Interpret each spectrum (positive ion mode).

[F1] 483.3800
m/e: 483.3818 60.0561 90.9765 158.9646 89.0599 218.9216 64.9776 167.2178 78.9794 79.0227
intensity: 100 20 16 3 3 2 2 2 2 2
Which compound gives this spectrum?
Not annotated. It comes off at 7.8 min.

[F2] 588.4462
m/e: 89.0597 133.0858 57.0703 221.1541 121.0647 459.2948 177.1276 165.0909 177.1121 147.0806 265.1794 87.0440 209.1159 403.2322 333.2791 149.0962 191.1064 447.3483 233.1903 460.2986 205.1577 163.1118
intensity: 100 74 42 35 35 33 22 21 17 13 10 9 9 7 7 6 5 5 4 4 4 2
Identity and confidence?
Ion C32H62NO8+, likely [M+NH4]+ of C32H58O8; structure open. Class: Benzene and substituted derivatives. It comes off at 7.5 min.
Peaks: 57.0703 C4H9+; 87.0440 C4H7O2+; 121.0647 C8H9O+; 147.0806 C10H11O+; 149.0962 C10H13O+; 165.0909 C10H13O2+; 177.1276 C12H17O+; 191.1064 C12H15O2+; 221.1541 C14H21O2+; 233.1903 C16H25O+; 265.1794 C16H25O3+; 403.2322 C20H35O8+ loss of C12H27N; 459.2948 C24H43O8+ loss of C8H19N

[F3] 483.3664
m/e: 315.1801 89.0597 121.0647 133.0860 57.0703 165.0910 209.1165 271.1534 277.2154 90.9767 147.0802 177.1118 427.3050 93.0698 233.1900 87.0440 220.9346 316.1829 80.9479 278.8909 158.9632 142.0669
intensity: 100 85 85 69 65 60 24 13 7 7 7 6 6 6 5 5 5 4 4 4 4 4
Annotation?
Ion C28H51O6+, likely [M+H]+ of C28H50O6; structure open. Class: Benzene and substituted derivatives. It comes off at 7.6 min.
Peaks: 57.0703 C4H9+; 87.0440 C4H7O2+; 93.0698 C7H9+; 121.0647 C8H9O+; 147.0802 C10H11O+; 165.0910 C10H13O2+; 209.1165 C12H17O3+; 233.1900 C16H25O+; 271.1534 C14H23O5+; 277.2154 C18H29O2+; 315.1801 C16H27O6+ loss of C12H24; 427.3050 C24H43O6+ loss of C4H8

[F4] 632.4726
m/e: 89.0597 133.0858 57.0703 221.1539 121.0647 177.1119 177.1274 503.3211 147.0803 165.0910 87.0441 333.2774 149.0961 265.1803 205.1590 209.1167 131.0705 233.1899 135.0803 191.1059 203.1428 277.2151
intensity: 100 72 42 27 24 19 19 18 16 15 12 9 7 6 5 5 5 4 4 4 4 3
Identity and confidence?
Ion C34H66NO9+, likely [M+NH4]+ of C34H62O9; structure open. Class: Benzene and substituted derivatives. It comes off at 7.5 min.
Peaks: 57.0703 C4H9+; 87.0441 C4H7O2+; 121.0647 C8H9O+; 131.0705 C6H11O3+; 147.0803 C10H11O+; 149.0961 C10H13O+; 165.0910 C10H13O2+; 177.1274 C12H17O+; 205.1590 C14H21O+; 209.1167 C12H17O3+; 221.1539 C14H21O2+; 265.1803 C16H25O3+; 503.3211 C26H47O9+ loss of C8H19N

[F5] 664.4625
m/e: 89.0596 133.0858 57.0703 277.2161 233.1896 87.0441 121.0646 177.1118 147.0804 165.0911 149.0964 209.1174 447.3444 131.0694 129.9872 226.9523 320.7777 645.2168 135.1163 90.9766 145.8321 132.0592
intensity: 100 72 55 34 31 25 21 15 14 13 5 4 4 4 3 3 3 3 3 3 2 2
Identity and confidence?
Ion C34H66NO11+, likely [M+NH4]+ of C34H62O11; structure open. It comes off at 7.7 min.
Structure candidates for C34H62O11 [M+NH4]+, most likely first: Oxtoxynol-10, CC(C)(C)CC(C)(C)c1ccc(OCCOCCOCCOCCOCCOCCOCCOCCOCCOCCO)cc1 0.48; CCCCCCCCc1ccc(OCCOCCOCCOCCOCCOCCOCCOCCOCCOCCO)cc1 0.10; something else 0.42
Peaks: 57.0703 C4H9+; 87.0441 C4H7O2+; 89.0596 C4H9O2+; 121.0646 C8H9O+; 133.0858 C6H13O3+; 147.0804 C10H11O+; 149.0964 C10H13O+; 165.0911 C10H13O2+; 177.1118 C8H17O4+; 209.1174 C12H17O3+; 233.1896 C16H25O+; 277.2161 C18H29O2+

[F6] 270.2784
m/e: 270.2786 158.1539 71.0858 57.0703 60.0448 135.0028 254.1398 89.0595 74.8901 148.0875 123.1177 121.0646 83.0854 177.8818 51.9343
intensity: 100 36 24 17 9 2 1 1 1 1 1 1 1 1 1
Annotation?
Ion C17H36NO+, likely [M+H]+ of C17H35NO; structure open. It comes off at 7.7 min.
Structure candidates for C17H35NO [M+H]+, most likely first: N,N-bis(2-ethylhexyl)formamide, CCCCC(CC)CN(C=O)CC(CC)CCCC 0.28; N,N-dioctylformamide, CCCCCCCCN(C=O)CCCCCCCC 0.06; N-octylnonanamide, CCCCCCCCNC(=O)CCCCCCCC 0.04; something else 0.62
Peaks: 57.0703 C4H9+; 60.0448 C2H6NO+; 71.0858 C5H11+ loss of C12H25NO; 158.1539 C9H20NO+ loss of C8H16; 270.2786 C17H36NO+ precursor

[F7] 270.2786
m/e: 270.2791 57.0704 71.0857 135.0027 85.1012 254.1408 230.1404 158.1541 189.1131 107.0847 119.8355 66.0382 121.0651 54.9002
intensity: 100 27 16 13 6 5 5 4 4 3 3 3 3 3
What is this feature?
Composition C17H36NO+; not identified further. It comes off at 8.2 min.
Peaks: 57.0704 C4H9+; 71.0857 C5H11+ loss of C12H25NO; 85.1012 C6H13+ loss of C11H23NO; 107.0847 C8H11+ loss of C9H25NO; 158.1541 C9H20NO+ loss of C8H16; 270.2791 C17H36NO+ precursor

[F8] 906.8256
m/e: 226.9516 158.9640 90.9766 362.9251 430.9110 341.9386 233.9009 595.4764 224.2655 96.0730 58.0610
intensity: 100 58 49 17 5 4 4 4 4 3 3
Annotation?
No annotation. It comes off at 7.9 min.

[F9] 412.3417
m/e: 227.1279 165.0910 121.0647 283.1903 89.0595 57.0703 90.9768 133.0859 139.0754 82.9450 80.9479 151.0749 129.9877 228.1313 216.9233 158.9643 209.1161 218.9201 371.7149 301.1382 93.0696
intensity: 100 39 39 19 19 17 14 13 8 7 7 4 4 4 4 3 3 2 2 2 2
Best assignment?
Ion C24H46NO4+, likely [M+NH4]+ of C24H42O4; structure open. It comes off at 7.6 min.
Structure candidates for C24H42O4 [M+NH4]+, most likely first: 2-[2-(2-dodecoxyethoxy)ethoxy]ethoxybenzene, CCCCCCCCCCCCOCCOCCOCCOc1ccccc1 0.26; something else 0.74
Peaks: 57.0703 C4H9+; 121.0647 C8H9O+; 139.0754 C8H11O2+; 151.0749 C9H11O2+; 165.0910 C10H13O2+; 227.1279 C12H19O4+ loss of C12H27N; 283.1903 C16H27O4+ loss of C8H19N

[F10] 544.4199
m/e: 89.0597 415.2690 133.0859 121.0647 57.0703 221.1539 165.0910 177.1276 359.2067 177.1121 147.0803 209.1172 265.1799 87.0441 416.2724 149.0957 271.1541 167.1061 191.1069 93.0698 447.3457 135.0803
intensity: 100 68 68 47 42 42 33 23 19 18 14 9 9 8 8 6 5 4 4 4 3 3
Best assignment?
Composition C30H58NO7+; not identified further. Class: Benzene and substituted derivatives. It comes off at 7.5 min.
Peaks: 57.0703 C4H9+; 87.0441 C4H7O2+; 121.0647 C8H9O+; 147.0803 C10H11O+; 149.0957 C10H13O+; 165.0910 C10H13O2+; 167.1061 C10H15O2+; 177.1276 C12H17O+; 209.1172 C12H17O3+; 221.1539 C14H21O2+; 265.1799 C16H25O3+; 271.1541 C14H23O5+; 359.2067 C18H31O7+ loss of C12H27N; 415.2690 C22H39O7+ loss of C8H19N

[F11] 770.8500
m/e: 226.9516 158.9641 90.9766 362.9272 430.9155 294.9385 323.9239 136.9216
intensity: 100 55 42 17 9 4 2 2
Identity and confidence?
Unknown. It comes off at 7.8 min.

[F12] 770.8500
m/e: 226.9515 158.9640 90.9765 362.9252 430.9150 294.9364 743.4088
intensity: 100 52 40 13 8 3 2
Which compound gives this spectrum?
Unassigned. It comes off at 8.1 min.

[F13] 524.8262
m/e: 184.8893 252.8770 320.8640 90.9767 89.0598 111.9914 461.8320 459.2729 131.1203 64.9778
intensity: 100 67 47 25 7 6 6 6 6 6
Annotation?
No confident match or formula. It comes off at 8.1 min.

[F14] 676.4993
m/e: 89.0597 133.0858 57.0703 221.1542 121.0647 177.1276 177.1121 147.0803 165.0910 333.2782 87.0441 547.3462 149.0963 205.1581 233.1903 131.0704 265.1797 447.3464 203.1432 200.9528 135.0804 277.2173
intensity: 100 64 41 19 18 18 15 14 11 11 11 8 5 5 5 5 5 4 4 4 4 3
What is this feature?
Ion C36H70NO10+, likely [M+NH4]+ of C36H66O10; structure open. It comes off at 7.5 min.
Structure candidates for C36H66O10 [M+NH4]+, most likely first: CCCCCCCCCCCCc1ccc(OCCOCCOCCOCCOCCOCCOCCOCCOCCO)cc1 0.15; CC(C)(C)CC(C)(C)c1ccc(OCCOCCOCCOCCOCCOCCOCCOCCOCCO)c(C(C)(C)C)c1 (in silico) 0.04; something else 0.81
Peaks: 57.0703 C4H9+; 87.0441 C4H7O2+; 121.0647 C8H9O+; 131.0704 C6H11O3+; 147.0803 C10H11O+; 149.0963 C10H13O+; 165.0910 C10H13O2+; 177.1276 C12H17O+; 203.1432 C14H19O+; 205.1581 C14H21O+; 221.1542 C14H21O2+; 233.1903 C16H25O+; 265.1797 C16H25O3+; 333.2782 C22H37O2+; 547.3462 C28H51O10+ loss of C8H19N

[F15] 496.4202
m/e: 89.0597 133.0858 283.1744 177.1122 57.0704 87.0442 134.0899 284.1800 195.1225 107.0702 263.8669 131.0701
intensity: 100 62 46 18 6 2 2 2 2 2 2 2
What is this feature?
Ion C26H58NO7+, likely [M+NH4]+ of C26H54O7; structure open. Class: Organooxygen compounds. It comes off at 7.6 min.
Structure candidates for C26H54O7 [M+NH4]+, most likely first: 3,6,9,12,15,18-Hexaoxadotriacontan-1-ol, CCCCCCCCCCCCCCOCCOCCOCCOCCOCCOCCO 0.30; CCCCCCCCCCCCC(C)OCCOCCOCCOCCOCCOCCO (in silico) 0.07; something else 0.63
Peaks: 57.0704 C4H9+; 283.1744 C12H27O7+

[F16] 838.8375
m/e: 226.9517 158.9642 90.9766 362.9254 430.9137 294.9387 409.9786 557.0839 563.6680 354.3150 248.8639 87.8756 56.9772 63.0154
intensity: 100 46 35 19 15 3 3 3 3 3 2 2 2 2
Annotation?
Not annotated. It comes off at 7.9 min.

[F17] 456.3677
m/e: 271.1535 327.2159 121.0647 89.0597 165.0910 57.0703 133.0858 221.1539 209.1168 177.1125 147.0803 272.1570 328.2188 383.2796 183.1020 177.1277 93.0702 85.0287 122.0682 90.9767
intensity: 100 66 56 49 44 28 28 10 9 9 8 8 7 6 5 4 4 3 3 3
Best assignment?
Ion C26H50NO5+, likely [M+NH4]+ of C26H46O5; structure open. Class: Benzene and substituted derivatives. It comes off at 7.6 min.
Peaks: 57.0703 C4H9+; 121.0647 C8H9O+; 147.0803 C10H11O+; 165.0910 C10H13O2+; 177.1277 C12H17O+; 183.1020 C10H15O3+; 209.1168 C12H17O3+; 221.1539 C14H21O2+; 271.1535 C14H23O5+ loss of C12H27N; 327.2159 C18H31O5+ loss of C8H19N; 383.2796 C22H39O5+ loss of C4H11N

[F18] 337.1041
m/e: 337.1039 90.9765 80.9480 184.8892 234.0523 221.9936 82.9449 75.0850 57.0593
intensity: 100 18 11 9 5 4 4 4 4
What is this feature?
Unassigned. It comes off at 8.0 min.

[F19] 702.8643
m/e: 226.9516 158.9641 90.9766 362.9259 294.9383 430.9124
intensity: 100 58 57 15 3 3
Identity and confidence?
No annotation. It comes off at 7.7 min.

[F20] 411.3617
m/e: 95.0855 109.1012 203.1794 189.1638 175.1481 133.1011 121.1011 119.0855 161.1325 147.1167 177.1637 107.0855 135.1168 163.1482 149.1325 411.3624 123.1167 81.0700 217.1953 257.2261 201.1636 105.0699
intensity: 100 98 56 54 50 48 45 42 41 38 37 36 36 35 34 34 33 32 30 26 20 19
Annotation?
Composition C29H47O+; not identified further. Class: Prenol lipids. It comes off at 7.9 min.
Peaks: 81.0700 C6H9+; 95.0855 C7H11+; 105.0699 C8H9+; 107.0855 C8H11+; 109.1012 C8H13+; 119.0855 C9H11+; 121.1011 C9H13+; 123.1167 C9H15+; 133.1011 C10H13+; 135.1168 C10H15+; 147.1167 C11H15+; 149.1325 C11H17+; 161.1325 C12H17+; 163.1482 C12H19+; 175.1481 C13H19+; 177.1637 C13H21+; 189.1638 C14H21+; 201.1636 C15H21+; 203.1794 C15H23+; 217.1953 C16H25+ loss of C13H22O; 257.2261 C19H29+ loss of C10H18O; 411.3624 C29H47O+ precursor

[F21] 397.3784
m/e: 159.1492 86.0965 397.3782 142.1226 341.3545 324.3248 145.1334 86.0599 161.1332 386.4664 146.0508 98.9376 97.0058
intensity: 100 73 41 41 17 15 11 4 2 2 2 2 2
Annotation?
Ion C24H49N2O2+, likely [M+H]+ of C24H48N2O2; structure open. It comes off at 7.6 min.
Structure candidates for C24H48N2O2 [M+H]+, most likely first: CCCCCCCCCCCCCCCC(=O)NCCCCCNC(=O)CC (in silico) 0.13; something else 0.87
Peaks: 86.0965 C5H12N+; 142.1226 C8H16NO+; 145.1334 C7H17N2O+; 159.1492 C8H19N2O+; 324.3248 C21H42NO+ loss of C3H7NO; 397.3782 C24H49N2O2+ precursor

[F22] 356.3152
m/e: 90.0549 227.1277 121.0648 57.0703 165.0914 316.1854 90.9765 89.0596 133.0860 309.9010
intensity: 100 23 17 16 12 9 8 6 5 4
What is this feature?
C21H41NO3, [M+H]+: CCCCCCCCCCCCCCCCCC(=O)NC(C)C(=O)O or an isomer (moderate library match). The spectrum does not place double bonds or branches. It comes off at 8.2 min.
Peaks: 57.0703 C4H9+; 90.0549 C3H8NO2+; 121.0648 C8H9O+; 165.0914 C10H13O2+ loss of C11H29NO

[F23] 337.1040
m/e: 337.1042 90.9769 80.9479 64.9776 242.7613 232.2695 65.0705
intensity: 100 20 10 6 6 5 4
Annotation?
No annotation. It comes off at 7.7 min.

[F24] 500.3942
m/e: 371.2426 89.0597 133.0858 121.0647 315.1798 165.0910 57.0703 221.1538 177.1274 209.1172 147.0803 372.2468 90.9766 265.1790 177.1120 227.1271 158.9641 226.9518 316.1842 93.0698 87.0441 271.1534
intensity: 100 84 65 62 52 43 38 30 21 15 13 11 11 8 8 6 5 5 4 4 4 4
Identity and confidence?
Ion C28H54NO6+, likely [M+NH4]+ of C28H50O6; structure open. Class: Benzene and substituted derivatives. It comes off at 7.6 min.
Peaks: 57.0703 C4H9+; 93.0698 C7H9+; 121.0647 C8H9O+; 147.0803 C10H11O+; 165.0910 C10H13O2+; 177.1274 C12H17O+; 209.1172 C12H17O3+; 221.1538 C14H21O2+; 227.1271 C12H19O4+; 265.1790 C16H25O3+; 315.1798 C16H27O6+ loss of C12H27N; 371.2426 C20H35O6+ loss of C8H19N

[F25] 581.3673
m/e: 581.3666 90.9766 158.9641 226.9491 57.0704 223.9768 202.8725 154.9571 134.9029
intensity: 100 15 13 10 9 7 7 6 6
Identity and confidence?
Not annotated. It comes off at 8.1 min.

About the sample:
Source: Homo sapiens
Instrument: Q Exactive
Sample metadata: treatment: stored in buffer; material: stool; method: C18 RP UHPLC positive, Q Exactive
Title: Neurogerm Core buffer-stored samples.
